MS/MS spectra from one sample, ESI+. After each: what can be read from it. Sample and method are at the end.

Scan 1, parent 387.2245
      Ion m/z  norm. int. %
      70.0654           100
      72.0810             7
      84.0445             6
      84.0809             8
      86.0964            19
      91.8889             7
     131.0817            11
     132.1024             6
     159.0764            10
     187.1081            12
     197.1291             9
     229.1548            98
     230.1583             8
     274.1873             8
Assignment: Ion C17H31N4O6+, likely [M+H]+ of C17H30N4O6; structure open. Likely class: Polypeptides. Elutes at 89 s.
Assigned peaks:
- 70.0654: C4H8N+
- 72.0810: C4H10N+
- 84.0445: C4H6NO+
- 84.0809: C5H10N+
- 86.0964: C5H12N+
- 131.0817: C5H11N2O2+
- 132.1024: C6H14NO2+
- 159.0764: C6H11N2O3+
- 187.1081: C8H15N2O3+
- 197.1291: C10H17N2O2+
- 229.1548: C11H21N2O3+

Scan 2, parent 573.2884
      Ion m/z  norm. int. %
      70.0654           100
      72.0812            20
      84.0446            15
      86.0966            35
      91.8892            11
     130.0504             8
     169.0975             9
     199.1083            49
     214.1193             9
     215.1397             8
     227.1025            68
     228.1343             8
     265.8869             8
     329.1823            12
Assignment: Ion C24H41N6O10+, likely [M+H]+ of C24H40N6O10; structure open. Likely class: Polypeptides. Elutes at 93 s.
Possible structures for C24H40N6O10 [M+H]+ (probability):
- CC(C)CC(NC(=O)C(CCC(=O)O)NC(=O)C1CCCN1)C(=O)NC(CC(N)=O)C(=O)NC(C(=O)O)C(C)O (in silico), p=0.09
- CCC(C)C(NC(=O)C(CCC(=O)O)NC(=O)C1CCCN1)C(=O)NC(CC(N)=O)C(=O)NC(C(=O)O)C(C)O (in silico), p=0.03
- something else, p=0.88
Assigned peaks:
- 70.0654: C4H8N+
- 72.0812: C4H10N+
- 84.0446: C4H6NO+
- 86.0966: C5H12N+
- 130.0504: C5H8NO3+
- 169.0975: C8H13N2O2+
- 199.1083: C9H15N2O3+
- 214.1193: C9H16N3O3+
- 215.1397: C10H19N2O3+
- 227.1025: C10H15N2O4+
- 228.1343: C10H18N3O3+
- 329.1823: C14H25N4O5+

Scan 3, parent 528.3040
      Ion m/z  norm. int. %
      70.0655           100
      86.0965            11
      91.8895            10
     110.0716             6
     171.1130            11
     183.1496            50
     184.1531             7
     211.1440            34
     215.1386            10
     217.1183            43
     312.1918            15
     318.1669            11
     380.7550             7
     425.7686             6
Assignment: Ion C24H42N5O8+, likely [M+H]+ of C24H41N5O8; structure open. Likely class: Polypeptides. Elutes at 97 s.
Possible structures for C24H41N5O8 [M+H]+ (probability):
- CCC(C)C(NC(=O)C1CCCN1)C(=O)NC(C(=O)N1CCCC1C(=O)NC(C(=O)O)C(C)O)C(C)O (in silico), p=0.07
- CC(C)CC(NC(=O)C1CCCN1)C(=O)NC(C(=O)N1CCCC1C(=O)NC(C(=O)O)C(C)O)C(C)O (in silico), p=0.03
- something else, p=0.90
Assigned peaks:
- 70.0655: C4H8N+
- 86.0965: C5H12N+
- 110.0716: C5H8N3+
- 171.1130: C8H15N2O2+
- 183.1496: C10H19N2O+
- 211.1440: C11H19N2O2+
- 215.1386: C10H19N2O3+
- 217.1183: C9H17N2O4+
- 312.1918: C15H26N3O4+
- 318.1669: C13H24N3O6+

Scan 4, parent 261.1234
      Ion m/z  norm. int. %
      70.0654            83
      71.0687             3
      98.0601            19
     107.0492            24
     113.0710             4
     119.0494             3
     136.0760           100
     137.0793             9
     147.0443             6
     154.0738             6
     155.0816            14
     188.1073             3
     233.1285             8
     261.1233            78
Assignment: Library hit: cyclo(tyrosyl-prolyl); C14H16N2O3; [M+H]+; O=C1C(Cc2ccc(O)cc2)N=C(O)C2CCCN12. Belongs to Carboxylic acids and derivatives. Elutes at 100 s.
Assigned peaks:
- 70.0654: C4H8N+ pyrrolinium (proline/pyrrolidine immonium)
- 98.0601: C5H8NO+
- 107.0492: C7H7O+ hydroxybenzyl
- 113.0710: C5H9N2O+
- 119.0494: C8H7O+
- 136.0760: C8H10NO+ tyrosine immonium
- 147.0443: C9H7O2+
- 155.0816: C7H11N2O2+ (piece *C1N=C(O)C2CCCN2C1=O)
- 188.1073: C12H14NO+ (C2H3NO2 lost)
- 233.1285: C13H17N2O2+ (CO lost)
- 261.1233: C14H17N2O3+ precursor

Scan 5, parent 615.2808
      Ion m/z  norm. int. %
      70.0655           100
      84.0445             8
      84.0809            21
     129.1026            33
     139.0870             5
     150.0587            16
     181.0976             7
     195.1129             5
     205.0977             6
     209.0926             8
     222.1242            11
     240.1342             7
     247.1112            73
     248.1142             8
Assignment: Ion C26H43N6O9S+, likely [M+H]+ of C26H42N6O9S; structure open. Likely class: Polypeptides. Elutes at 102 s.
Possible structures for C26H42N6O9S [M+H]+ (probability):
- CSCCC(NC(=O)C1CCCN1C(=O)C(CCC(=O)O)NC(=O)C(CCCCN)NC(=O)C1CCC(=O)N1)C(=O)O (in silico), p=0.21
- something else, p=0.79
Assigned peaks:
- 70.0655: C4H8N+
- 84.0445: C4H6NO+
- 84.0809: C5H10N+
- 129.1026: C6H13N2O+
- 139.0870: C7H11N2O+
- 150.0587: C5H12NO2S+
- 181.0976: C9H13N2O2+
- 195.1129: C10H15N2O2+
- 205.0977: C11H13N2O2+
- 209.0926: C10H13N2O3+
- 222.1242: C11H16N3O2+
- 240.1342: C11H18N3O3+

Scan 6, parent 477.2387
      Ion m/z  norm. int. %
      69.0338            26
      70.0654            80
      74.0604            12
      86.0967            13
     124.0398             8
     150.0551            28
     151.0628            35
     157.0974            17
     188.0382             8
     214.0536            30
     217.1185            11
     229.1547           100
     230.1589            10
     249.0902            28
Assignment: Ion formula C20H37N4O7S+; adduct and structure open. Likely class: Polypeptides. Elutes at 104 s.
Assigned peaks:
- 69.0338: C4H5O+
- 70.0654: C4H8N+
- 74.0604: C3H8NO+
- 86.0967: C5H12N+
- 124.0398: C6H6NO2+
- 150.0551: C8H8NO2+
- 151.0628: C8H9NO2+•
- 157.0974: C7H13N2O2+
- 188.0382: C7H10NO3S+
- 214.0536: C9H12NO3S+
- 217.1185: C9H17N2O4+
- 229.1547: C11H21N2O3+
- 249.0902: C9H17N2O4S+

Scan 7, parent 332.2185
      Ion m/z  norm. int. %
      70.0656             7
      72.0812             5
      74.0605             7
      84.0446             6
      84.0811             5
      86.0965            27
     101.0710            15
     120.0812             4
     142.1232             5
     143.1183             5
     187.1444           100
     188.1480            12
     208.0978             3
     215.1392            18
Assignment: Ion C15H30N3O5+, likely [M+H]+ of C15H29N3O5; structure open. Likely class: Carboxylic acids and derivatives. Elutes at 105 s.
Possible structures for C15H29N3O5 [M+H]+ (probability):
- Thr-Leu-Val, CC(C)CC(NC(=O)C(N)C(C)O)C(=O)NC(C(=O)O)C(C)C, p=0.16
- Thr-Ile-Val, CCC(C)C(NC(=O)C(N)C(C)O)C(=O)NC(C(=O)O)C(C)C, p=0.11
- something else, p=0.73
Assigned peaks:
- 70.0656: C4H8N+
- 72.0812: C4H10N+
- 74.0605: C3H8NO+
- 84.0446: C4H6NO+
- 84.0811: C5H10N+
- 86.0965: C5H12N+
- 101.0710: C4H9N2O+
- 142.1232: C8H16NO+
- 143.1183: C7H15N2O+
- 187.1444: C9H19N2O2+
- 215.1392: C10H19N2O3+

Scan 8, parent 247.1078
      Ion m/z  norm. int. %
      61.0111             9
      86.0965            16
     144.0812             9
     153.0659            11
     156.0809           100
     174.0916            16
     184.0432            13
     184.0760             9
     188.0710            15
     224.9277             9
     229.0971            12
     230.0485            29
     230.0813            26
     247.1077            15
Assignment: Ion formula C13H15N2O3+; adduct and structure open. Elutes at 107 s.
Assigned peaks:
- 144.0812: C10H10N+
- 153.0659: C7H9N2O2+ (C6H6O lost)
- 156.0809: C11H10N+ (C2H5NO3 lost)
- 174.0916: C11H12NO+ (C2H3NO2 lost)
- 184.0760: C12H10NO+ (CH5NO2 lost)
- 188.0710: C11H10NO2+ (C2H5NO lost)
- 229.0971: C13H13N2O2+ (H2O lost)
- 230.0813: C13H12NO3+ (NH3 lost)
- 247.1077: C13H15N2O3+ precursor

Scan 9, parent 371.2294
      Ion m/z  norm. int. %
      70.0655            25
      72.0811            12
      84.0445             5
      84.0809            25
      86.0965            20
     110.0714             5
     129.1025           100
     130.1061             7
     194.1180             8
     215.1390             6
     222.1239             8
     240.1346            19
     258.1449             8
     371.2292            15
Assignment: Ion formula C17H31N4O5+; adduct and structure open. Elutes at 108 s.
Possible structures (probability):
- Glu-Lys-Leu, CC(C)CC(NC(=O)C(CCCCN)NC(=O)C(N)CCC(=O)O)C(=O)O as [M+H-H2O]+, p=0.06
- CC(C)CC(NC(=O)C(CCCCN)NC(=O)C1CCC(=O)N1)C(=O)O as [M+H]+ (in silico), p=0.04
- Glu-Lys-Ile, CCC(C)C(NC(=O)C(CCCCN)NC(=O)C(N)CCC(=O)O)C(=O)O as [M+H-H2O]+, p=0.04
- something else, p=0.86
Assigned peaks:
- 70.0655: C4H8N+
- 72.0811: C4H10N+
- 84.0445: C4H6NO+
- 84.0809: C5H10N+
- 86.0965: C5H12N+
- 110.0714: C5H8N3+
- 129.1025: C6H13N2O+
- 194.1180: C11H16NO2+
- 215.1390: C10H19N2O3+
- 222.1239: C11H16N3O2+
- 240.1346: C11H18N3O3+
- 258.1449: C11H20N3O4+
- 371.2292: C17H31N4O5+ precursor

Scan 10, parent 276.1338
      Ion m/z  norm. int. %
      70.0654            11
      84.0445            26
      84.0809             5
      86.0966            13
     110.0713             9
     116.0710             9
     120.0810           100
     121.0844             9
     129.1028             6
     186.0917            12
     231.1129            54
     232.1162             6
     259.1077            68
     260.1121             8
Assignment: Ion formula C14H18N3O3+; adduct and structure open. Likely class: Carboxylic acids and derivatives. Elutes at 108 s.
Possible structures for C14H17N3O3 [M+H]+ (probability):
- Cyclo(S-Phe-S-Gln), NC(=O)CCC1NC(=O)C(Cc2ccccc2)NC1=O, p=0.30
- something else, p=0.70
Assigned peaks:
- 70.0654: C4H8N+
- 84.0445: C4H6NO+
- 84.0809: C5H10N+
- 86.0966: C5H12N+
- 110.0713: C5H8N3+
- 116.0710: C5H10NO2+
- 120.0810: C8H10N+
- 129.1028: C6H13N2O+
- 186.0917: C12H12NO+ (C2H6N2O2 lost)
- 231.1129: C13H15N2O2+ (CH3NO lost)
- 259.1077: C14H15N2O3+ (NH3 lost)

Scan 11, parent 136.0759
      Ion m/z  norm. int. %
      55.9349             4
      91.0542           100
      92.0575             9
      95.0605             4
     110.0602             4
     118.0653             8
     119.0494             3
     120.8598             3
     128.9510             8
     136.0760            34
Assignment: Ion formula C8H10NO+; adduct and structure open. Likely class: Benzene and substituted derivatives. Possibly formed in the source. Elutes at 109 s.
Assigned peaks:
- 91.0542: C7H7+ (CH3NO lost)
- 118.0653: C8H8N+ (H2O lost)
- 136.0760: C8H10NO+ precursor

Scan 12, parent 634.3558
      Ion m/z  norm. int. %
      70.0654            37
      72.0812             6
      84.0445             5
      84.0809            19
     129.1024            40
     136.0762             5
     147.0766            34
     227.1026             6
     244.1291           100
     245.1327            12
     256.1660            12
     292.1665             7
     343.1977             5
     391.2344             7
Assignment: Ion C30H48N7O8+, likely [M+H]+ of C30H47N7O8; structure open. Likely class: Carboxylic acids and derivatives. Elutes at 112 s.
Possible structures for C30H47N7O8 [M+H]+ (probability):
- CC(C)C(NC(=O)C(CCCCN)NC(=O)C(N)Cc1ccc(O)cc1)C(=O)N1CCCC1C(=O)NC(CCC(N)=O)C(=O)O (in silico), p=0.21
- CC(C)C(NC(=O)C(Cc1ccc(O)cc1)NC(=O)C(N)CCCCN)C(=O)N1CCCC1C(=O)NC(CCC(N)=O)C(=O)O (in silico), p=0.04
- something else, p=0.75
Assigned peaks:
- 70.0654: C4H8N+
- 72.0812: C4H10N+
- 84.0445: C4H6NO+
- 84.0809: C5H10N+
- 129.1024: C6H13N2O+
- 136.0762: C8H10NO+
- 147.0766: C5H11N2O3+
- 227.1026: C10H15N2O4+
- 244.1291: C10H18N3O4+
- 256.1660: C12H22N3O3+
- 292.1665: C15H22N3O3+
- 343.1977: C15H27N4O5+
- 391.2344: C20H31N4O4+

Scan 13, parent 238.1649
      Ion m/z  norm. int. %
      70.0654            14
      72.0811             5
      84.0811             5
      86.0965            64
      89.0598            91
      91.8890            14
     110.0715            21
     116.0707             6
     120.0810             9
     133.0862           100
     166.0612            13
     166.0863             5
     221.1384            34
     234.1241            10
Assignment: Ion formula C10H24NO5+; adduct and structure open. Likely class: Organooxygen compounds. Elutes at 112 s.
Assigned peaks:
- 89.0598: C4H9O2+
- 133.0862: C6H13O3+
- 221.1384: C10H21O5+ (NH3 lost)

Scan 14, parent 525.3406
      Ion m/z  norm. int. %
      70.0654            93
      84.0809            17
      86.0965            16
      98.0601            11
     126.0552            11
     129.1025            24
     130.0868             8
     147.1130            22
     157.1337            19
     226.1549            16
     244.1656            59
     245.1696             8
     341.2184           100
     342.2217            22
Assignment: Ion C25H45N6O6+, likely [M+H]+ of C25H44N6O6; structure open. Likely class: Polypeptides. Elutes at 113 s.
Possible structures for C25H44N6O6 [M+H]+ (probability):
- CCC(C)C(NC(=O)C(C)N)C(=O)N1CCCC1C(=O)N1CCCC1C(=O)NC(CCCCN)C(=O)O (in silico), p=0.15
- CC(C)CC(NC(=O)C(C)N)C(=O)N1CCCC1C(=O)N1CCCC1C(=O)NC(CCCCN)C(=O)O (in silico), p=0.09
- something else, p=0.76
Assigned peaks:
- 70.0654: C4H8N+
- 84.0809: C5H10N+
- 86.0965: C5H12N+
- 98.0601: C5H8NO+
- 126.0552: C6H8NO2+
- 129.1025: C6H13N2O+
- 130.0868: C6H12NO2+
- 147.1130: C6H15N2O2+
- 157.1337: C8H17N2O+
- 226.1549: C11H20N3O2+
- 244.1656: C11H22N3O3+
- 341.2184: C16H29N4O4+

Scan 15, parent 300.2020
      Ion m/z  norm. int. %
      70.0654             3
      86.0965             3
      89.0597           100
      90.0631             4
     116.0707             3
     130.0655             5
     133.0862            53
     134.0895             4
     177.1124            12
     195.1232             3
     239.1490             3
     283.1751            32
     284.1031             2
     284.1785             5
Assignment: C12H26O7, seen as [M+NH4]+; assigned to Hexaethylene glycol, OCCOCCOCCOCCOCCOCCO. Likely class: Organooxygen compounds. Elutes at 113 s.
Possible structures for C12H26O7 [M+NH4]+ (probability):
- Hexaethylene glycol, OCCOCCOCCOCCOCCOCCO, p=0.93
- something else, p=0.07
Assigned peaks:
- 89.0597: C4H9O2+ (piece *CCOCCO)
- 133.0862: C6H13O3+ (piece *CCOCCOCCO)
- 283.1751: C12H27O7+ (NH3 lost)

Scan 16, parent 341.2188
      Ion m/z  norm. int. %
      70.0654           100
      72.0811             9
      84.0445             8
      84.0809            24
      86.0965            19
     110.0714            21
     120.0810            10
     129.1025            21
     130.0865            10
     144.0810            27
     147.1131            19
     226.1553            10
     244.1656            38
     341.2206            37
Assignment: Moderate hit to prolylprolyllysine, NCCCCC(NC(=O)C1CCCN1C(=O)C1CCCN1)C(=O)O; C16H28N4O4 as [M+H]+. The formula is firmer than the structure. (Polypeptides) Possibly an in-source product of scan 14. Elutes at 115 s.
Assigned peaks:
- 70.0654: C4H8N+
- 72.0811: C4H10N+
- 84.0445: C4H6NO+
- 84.0809: C5H10N+
- 86.0965: C5H12N+
- 110.0714: C5H8N3+
- 120.0810: C8H10N+
- 129.1025: C6H13N2O+
- 130.0865: C6H12NO2+
- 147.1131: C6H15N2O2+
- 226.1553: C11H20N3O2+
- 244.1656: C11H22N3O3+ (C5H7NO lost)
- 341.2206: C16H29N4O4+ precursor

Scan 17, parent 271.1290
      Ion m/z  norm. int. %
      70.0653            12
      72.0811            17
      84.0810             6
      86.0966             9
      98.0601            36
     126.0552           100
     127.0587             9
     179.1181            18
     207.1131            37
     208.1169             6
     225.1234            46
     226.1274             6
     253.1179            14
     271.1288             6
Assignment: Ion C12H19N2O5+, likely [M+H]+ of C12H18N2O5; structure open. Likely class: Carboxylic acids and derivatives. Elutes at 115 s.
Possible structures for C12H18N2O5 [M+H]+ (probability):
- CC(C)C(NC(=O)C1CCCC(C(=O)O)=N1)C(=O)O (in silico), p=0.17
- something else, p=0.83
Assigned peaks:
- 70.0653: C4H8N+
- 72.0811: C4H10N+
- 84.0810: C5H10N+
- 86.0966: C5H12N+
- 98.0601: C5H8NO+
- 126.0552: C6H8NO2+
- 179.1181: C10H15N2O+ (C2H4O4 lost)
- 207.1131: C11H15N2O2+ (CH2O2 + H2O lost)
- 225.1234: C11H17N2O3+ (CH2O2 lost)
- 253.1179: C12H17N2O4+ (H2O lost)
- 271.1288: C12H19N2O5+ precursor

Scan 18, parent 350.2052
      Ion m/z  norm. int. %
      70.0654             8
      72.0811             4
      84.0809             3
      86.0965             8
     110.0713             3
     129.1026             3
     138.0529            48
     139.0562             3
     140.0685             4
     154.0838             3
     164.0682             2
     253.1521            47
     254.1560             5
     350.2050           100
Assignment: Ion C16H29N3NaO4+, likely [M+Na]+ of C16H29N3O4; structure open. Likely class: Carboxylic acids and derivatives. Elutes at 116 s.
Possible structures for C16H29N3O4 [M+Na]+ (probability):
- Val-Leu-Pro, CC(C)CC(NC(=O)C(N)C(C)C)C(=O)N1CCCC1C(=O)O, p=0.22
- Val-Ile-Pro, CCC(C)C(NC(=O)C(N)C(C)C)C(=O)N1CCCC1C(=O)O, p=0.14
- something else, p=0.64
Assigned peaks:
- 70.0654: C4H8N+
- 72.0811: C4H10N+
- 84.0809: C5H10N+
- 86.0965: C5H12N+
- 110.0713: C5H8N3+
- 129.1026: C6H13N2O+
- 138.0529: C5H9NNaO2+
- 140.0685: C5H11NNaO2+
- 154.0838: C6H13NNaO2+
- 164.0682: C7H11NNaO2+
- 253.1521: C11H22N2NaO3+ (C5H7NO lost)
- 350.2050: C16H29N3NaO4+ precursor

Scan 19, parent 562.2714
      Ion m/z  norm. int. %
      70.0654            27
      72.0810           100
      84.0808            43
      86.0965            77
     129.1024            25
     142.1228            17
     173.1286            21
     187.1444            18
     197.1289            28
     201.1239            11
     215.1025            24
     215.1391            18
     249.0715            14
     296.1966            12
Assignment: Ion C23H40N5O11+, likely [M+H]+ of C23H39N5O11; structure open. Likely class: Carboxylic acids and derivatives. Elutes at 117 s.
Possible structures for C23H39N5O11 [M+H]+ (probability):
- CCC(C)C(N)C(=O)NC(C(=O)NC(C(=O)NC(CC(=O)O)C(=O)NC(CC(=O)O)C(=O)O)C(C)C)C(C)O (in silico), p=0.17
- something else, p=0.83
Assigned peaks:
- 70.0654: C4H8N+
- 72.0810: C4H10N+
- 84.0808: C5H10N+
- 86.0965: C5H12N+
- 129.1024: C6H13N2O+
- 142.1228: C8H16NO+
- 173.1286: C8H17N2O2+
- 187.1444: C9H19N2O2+
- 197.1289: C10H17N2O2+
- 201.1239: C9H17N2O3+
- 215.1025: C9H15N2O4+
- 215.1391: C10H19N2O3+
- 249.0715: C8H13N2O7+
- 296.1966: C15H26N3O3+

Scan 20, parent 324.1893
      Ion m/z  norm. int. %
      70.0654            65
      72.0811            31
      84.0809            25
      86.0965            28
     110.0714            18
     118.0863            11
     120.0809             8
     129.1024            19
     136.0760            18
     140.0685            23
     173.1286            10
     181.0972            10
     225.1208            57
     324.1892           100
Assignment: Ion C14H27N3NaO4+, likely [M+Na]+ of C14H27N3O4; structure open. Another ion of the same compound would help confirm this. Elutes at 119 s.
Assigned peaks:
- 70.0654: C4H8N+
- 72.0811: C4H10N+
- 84.0809: C5H10N+
- 86.0965: C5H12N+
- 110.0714: C5H8N3+
- 118.0863: C5H12NO2+
- 120.0809: C8H10N+
- 129.1024: C6H13N2O+
- 136.0760: C8H10NO+
- 140.0685: C5H11NNaO2+
- 173.1286: C8H17N2O2+
- 181.0972: C9H13N2O2+
- 225.1208: C9H18N2NaO3+ (C5H9NO lost)
- 324.1892: C14H27N3NaO4+ precursor

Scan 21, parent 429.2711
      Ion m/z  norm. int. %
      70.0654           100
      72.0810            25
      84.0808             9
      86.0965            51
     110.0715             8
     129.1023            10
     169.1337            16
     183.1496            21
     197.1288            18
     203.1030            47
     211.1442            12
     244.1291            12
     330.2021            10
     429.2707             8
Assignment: Ion C20H37N4O6+, likely [M+H]+ of C20H36N4O6; structure open. Likely class: Polypeptides. Elutes at 120 s.
Possible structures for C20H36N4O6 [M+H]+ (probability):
- CCC(C)C(NC(=O)C1CCCN1C(=O)C(N)C(C)C)C(=O)NC(C(=O)O)C(C)O (in silico), p=0.08
- CC(C)CC(NC(=O)C1CCCN1C(=O)C(N)C(C)C)C(=O)NC(C(=O)O)C(C)O (in silico), p=0.04
- something else, p=0.88
Assigned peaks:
- 70.0654: C4H8N+
- 72.0810: C4H10N+
- 84.0808: C5H10N+
- 86.0965: C5H12N+
- 110.0715: C5H8N3+
- 129.1023: C6H13N2O+
- 169.1337: C9H17N2O+
- 183.1496: C10H19N2O+
- 197.1288: C10H17N2O2+
- 203.1030: C8H15N2O4+
- 211.1442: C11H19N2O2+
- 244.1291: C10H18N3O4+
- 330.2021: C15H28N3O5+ (C5H9NO lost)
- 429.2707: C20H37N4O6+ precursor

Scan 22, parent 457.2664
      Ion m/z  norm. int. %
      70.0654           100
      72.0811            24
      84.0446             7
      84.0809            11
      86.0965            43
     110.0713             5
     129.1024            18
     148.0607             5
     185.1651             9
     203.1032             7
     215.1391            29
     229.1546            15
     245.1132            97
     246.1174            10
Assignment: Ion formula C21H37N4O7+; adduct and structure open. Likely class: Polypeptides. Elutes at 120 s.
Assigned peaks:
- 70.0654: C4H8N+
- 72.0811: C4H10N+
- 84.0446: C4H6NO+
- 84.0809: C5H10N+
- 86.0965: C5H12N+
- 110.0713: C5H8N3+
- 129.1024: C6H13N2O+
- 148.0607: C5H10NO4+
- 185.1651: C10H21N2O+
- 203.1032: C8H15N2O4+
- 215.1391: C10H19N2O3+
- 229.1546: C11H21N2O3+
- 245.1132: C10H17N2O5+

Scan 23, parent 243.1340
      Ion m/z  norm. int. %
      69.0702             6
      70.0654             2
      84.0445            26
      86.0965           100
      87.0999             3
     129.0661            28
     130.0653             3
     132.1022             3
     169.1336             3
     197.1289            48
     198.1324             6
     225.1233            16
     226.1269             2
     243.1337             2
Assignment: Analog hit: Pyroglutamylvaline | CC(C)C(NC(=O)C1CCC(=O)N1)C(=O)O | [M+H]+ | delta +14.0157 | +CH2. That gives C11H18N2O4 ([M+H]+). The scaffold is a hypothesis. Elutes at 120 s.
Assigned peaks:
- 69.0702: C5H9+
- 70.0654: C4H8N+
- 84.0445: C4H6NO+
- 86.0965: C5H12N+
- 129.0661: C5H9N2O2+
- 132.1022: C6H14NO2+
- 169.1336: C9H17N2O+ (C2H2O3 lost)
- 197.1289: C10H17N2O2+ (CH2O2 lost)
- 225.1233: C11H17N2O3+ (H2O lost)
- 243.1337: C11H19N2O4+ precursor

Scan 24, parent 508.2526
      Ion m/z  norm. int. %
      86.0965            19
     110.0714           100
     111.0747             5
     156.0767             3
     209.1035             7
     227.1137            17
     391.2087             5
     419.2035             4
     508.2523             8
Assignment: Ion formula C22H34N7O7+; adduct and structure open. Likely class: Polypeptides. Elutes at 122 s.
Assigned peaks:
- 86.0965: C5H12N+
- 110.0714: C5H8N3+
- 209.1035: C9H13N4O2+
- 391.2087: C18H27N6O4+
- 419.2035: C19H27N6O5+ (C3H7NO2 lost)
- 508.2523: C22H34N7O7+ precursor

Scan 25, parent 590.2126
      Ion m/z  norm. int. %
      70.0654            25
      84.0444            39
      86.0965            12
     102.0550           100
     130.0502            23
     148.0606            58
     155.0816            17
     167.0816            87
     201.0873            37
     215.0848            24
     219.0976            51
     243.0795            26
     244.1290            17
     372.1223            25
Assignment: Ion C23H36N5O11S+, likely [M+H]+ of C23H35N5O11S; structure open. Likely class: Polypeptides. Elutes at 122 s.
Possible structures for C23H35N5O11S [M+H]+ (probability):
- CSCCC(NC(=O)C1CCC(=O)N1)C(=O)NC(CCC(=O)O)C(=O)NC(C)C(=O)NC(CCC(=O)O)C(=O)O (in silico), p=0.23
- something else, p=0.77
Assigned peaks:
- 70.0654: C4H8N+
- 84.0444: C4H6NO+
- 86.0965: C5H12N+
- 102.0550: C4H8NO2+
- 130.0502: C5H8NO3+
- 148.0606: C5H10NO4+
- 155.0816: C7H11N2O2+
- 167.0816: C8H11N2O2+
- 201.0873: C8H13N2O4+
- 219.0976: C8H15N2O5+
- 243.0795: C10H15N2O3S+
- 244.1290: C10H18N3O4+
- 372.1223: C15H22N3O6S+

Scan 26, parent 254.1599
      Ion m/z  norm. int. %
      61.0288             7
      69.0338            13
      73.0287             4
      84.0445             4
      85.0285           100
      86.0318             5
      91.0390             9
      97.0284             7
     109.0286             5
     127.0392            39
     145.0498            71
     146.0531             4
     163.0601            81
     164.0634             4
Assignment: Ion C10H24NO6+, likely [M+NH4]+ of C10H20O6; structure open. Elutes at 122 s.
Possible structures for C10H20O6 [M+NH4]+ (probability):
- Butyl-a-glucopyranoside, CCCCOC1OC(CO)C(O)C(O)C1O, p=0.29
- 2-butan-2-yloxy-6-(hydroxymethyl)oxane-3,4,5-triol, CCC(C)OC1OC(CO)C(O)C(O)C1O, p=0.09
- 2-(hydroxymethyl)-6-(2-methylpropoxy)oxane-3,4,5-triol, CC(C)COC1OC(CO)C(O)C(O)C1O, p=0.07
- n-butyl-beta-d-fructopyranoside, CCCCOC1(CO)OCC(O)C(O)C1O, p=0.03
- something else, p=0.52
Assigned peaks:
- 61.0288: C2H5O2+
- 69.0338: C4H5O+
- 73.0287: C3H5O2+
- 85.0285: C4H5O2+
- 91.0390: C3H7O3+
- 97.0284: C5H5O2+
- 109.0286: C6H5O2+
- 127.0392: C6H7O3+

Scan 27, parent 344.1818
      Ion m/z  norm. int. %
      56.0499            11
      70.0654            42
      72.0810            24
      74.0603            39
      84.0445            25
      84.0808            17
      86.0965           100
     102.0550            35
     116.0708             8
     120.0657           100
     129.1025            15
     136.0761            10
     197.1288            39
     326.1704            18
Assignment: Ion formula C15H26N3O6+; adduct and structure open. Elutes at 123 s.
Assigned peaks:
- 56.0499: C3H6N+
- 70.0654: C4H8N+
- 72.0810: C4H10N+
- 74.0603: C3H8NO+
- 84.0445: C4H6NO+
- 84.0808: C5H10N+
- 86.0965: C5H12N+
- 102.0550: C4H8NO2+
- 116.0708: C5H10NO2+
- 120.0657: C4H10NO3+
- 129.1025: C6H13N2O+
- 136.0761: C8H10NO+
- 197.1288: C10H17N2O2+
- 326.1704: C15H24N3O5+ (H2O lost)

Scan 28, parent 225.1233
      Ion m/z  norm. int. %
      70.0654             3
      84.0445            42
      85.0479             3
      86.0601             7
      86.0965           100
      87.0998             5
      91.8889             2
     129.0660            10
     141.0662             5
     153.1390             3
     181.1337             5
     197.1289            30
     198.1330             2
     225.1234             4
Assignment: Ion formula C11H17N2O3+; adduct and structure open. Likely class: Carboxylic acids and derivatives. Elutes at 124 s.
Possible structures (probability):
- Pyroglutamylleucine, CC(C)CC(NC(=O)C1CCC(=O)N1)C(=O)O as [M+H-H2O]+, p=0.14
- CC(C)CC1NC(=O)C(CCC(=O)O)NC1=O as [M+H-H2O]+, p=0.13
- CC(C)CC1NC(=O)C2CC(=O)CN2C1=O as [M+H]+ (in silico), p=0.03
- something else, p=0.70
Assigned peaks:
- 84.0445: C4H6NO+
- 86.0601: C4H8NO+
- 86.0965: C5H12N+
- 129.0660: C5H9N2O2+ (C6H8O lost)
- 141.0662: C6H9N2O2+ (C5H8O lost)
- 181.1337: C10H17N2O+ (CO2 lost)
- 197.1289: C10H17N2O2+ (CO lost)
- 225.1234: C11H17N2O3+ precursor

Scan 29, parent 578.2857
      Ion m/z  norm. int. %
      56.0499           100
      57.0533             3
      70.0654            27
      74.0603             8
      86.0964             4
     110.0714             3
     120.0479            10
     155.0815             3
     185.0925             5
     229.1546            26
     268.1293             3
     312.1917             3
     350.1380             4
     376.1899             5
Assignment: Ion C24H44N5O9S+, likely [M+H]+ of C24H43N5O9S; structure open. Likely class: Polypeptides. Elutes at 124 s.
Possible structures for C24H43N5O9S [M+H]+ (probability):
- CC(C)CC(NC(=O)C1CCCN1C(=O)C(CCS(C)=O)NC(=O)C(NC(=O)C(N)C(C)O)C(C)O)C(=O)O (in silico), p=0.10
- CCC(C)C(NC(=O)C1CCCN1C(=O)C(CCS(C)=O)NC(=O)C(NC(=O)C(N)C(C)O)C(C)O)C(=O)O (in silico), p=0.03
- something else, p=0.87
Assigned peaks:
- 56.0499: C3H6N+
- 70.0654: C4H8N+
- 74.0603: C3H8NO+
- 86.0964: C5H12N+
- 120.0479: C4H10NOS+
- 185.0925: C8H13N2O3+
- 229.1546: C11H21N2O3+
- 376.1899: C16H30N3O5S+

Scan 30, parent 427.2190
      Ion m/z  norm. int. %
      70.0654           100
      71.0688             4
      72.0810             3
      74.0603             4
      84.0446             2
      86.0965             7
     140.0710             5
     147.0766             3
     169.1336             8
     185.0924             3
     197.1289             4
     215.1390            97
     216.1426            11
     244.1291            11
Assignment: Ion C19H31N4O7+, likely [M+H]+ of C19H30N4O7; structure open. Elutes at 125 s.
Assigned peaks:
- 70.0654: C4H8N+
- 86.0965: C5H12N+
- 140.0710: C7H10NO2+
- 169.1336: C9H17N2O+
- 215.1390: C10H19N2O3+
- 244.1291: C10H18N3O4+

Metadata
Sample origin: Lactobacillus reuteri
Acquired on: Q Exactive
Preparation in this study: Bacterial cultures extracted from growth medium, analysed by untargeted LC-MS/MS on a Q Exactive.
This injection: strain: G000016825 | Limosilactobacillus reuteri CF48-3A
Project: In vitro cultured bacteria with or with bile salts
